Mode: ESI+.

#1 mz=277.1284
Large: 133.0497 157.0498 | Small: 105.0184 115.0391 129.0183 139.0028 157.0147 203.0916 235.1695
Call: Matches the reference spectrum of Triethyl citrate. Formula C12H20O7, ion [M+H]+, structure CCOC(=O)CC(O)(CC(=O)OCC)C(=O)OCC. Belongs to Carboxylic acids and derivatives. tR 6.9 min.
Assigned peaks: m/z 105.0184 C3H5O4+; m/z 115.0391 C5H7O3+; m/z 129.0183 C5H5O4+; m/z 133.0497 C5H9O4+; m/z 157.0498 C7H9O4+; m/z 203.0916 C9H15O5+

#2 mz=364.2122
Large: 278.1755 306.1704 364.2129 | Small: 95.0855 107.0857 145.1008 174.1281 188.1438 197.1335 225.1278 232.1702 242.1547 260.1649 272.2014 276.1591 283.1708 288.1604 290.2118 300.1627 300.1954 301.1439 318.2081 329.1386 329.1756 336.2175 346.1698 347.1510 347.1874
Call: The ion is C20H30NO5+. (p = 0.99). tR 7.0 min.
Assigned peaks: m/z 174.1281 C12H16N+; m/z 188.1438 C13H18N+; m/z 197.1335 C15H17+; m/z 232.1702 C15H22NO+; m/z 260.1649 C16H22NO2+; m/z 272.2014 C18H26NO+; m/z 278.1755 C16H24NO3+; m/z 288.1604 C17H22NO3+; m/z 306.1704 C17H24NO4+; m/z 336.2175 C19H30NO4+; m/z 364.2129 C20H30NO5+ (precursor)

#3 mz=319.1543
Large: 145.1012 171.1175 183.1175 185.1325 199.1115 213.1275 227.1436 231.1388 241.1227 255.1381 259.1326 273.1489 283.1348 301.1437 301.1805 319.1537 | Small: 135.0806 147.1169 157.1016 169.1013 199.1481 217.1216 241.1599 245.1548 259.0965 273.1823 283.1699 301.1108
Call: The ion is C18H23O5+. (p = 1.00). tR 7.1 min.
Assigned peaks: m/z 135.0806 C9H11O+; m/z 145.1012 C11H13+; m/z 147.1169 C11H15+; m/z 157.1016 C12H13+; m/z 169.1013 C13H13+; m/z 171.1175 C13H15+; m/z 183.1175 C14H15+; m/z 185.1325 C14H17+; m/z 199.1115 C14H15O+; m/z 199.1481 C15H19+; m/z 213.1275 C15H17O+; m/z 217.1216 C14H17O2+; m/z 227.1436 C16H19O+; m/z 231.1388 C15H19O2+; m/z 241.1227 C16H17O2+; m/z 241.1599 C17H21O+; m/z 245.1548 C16H21O2+; m/z 255.1381 C17H19O2+; m/z 259.0965 C15H15O4+; m/z 259.1326 C16H19O3+; m/z 273.1489 C17H21O3+; m/z 301.1437 C18H21O4+; m/z 319.1537 C18H23O5+ (precursor)

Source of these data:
Source given for the study: environmental samples
Mass spectrometer: Q Exactive
Run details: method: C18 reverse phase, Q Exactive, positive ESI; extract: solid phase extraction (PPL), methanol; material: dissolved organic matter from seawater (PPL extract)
Title: Lab ETNP 2017 and 2018
Accession: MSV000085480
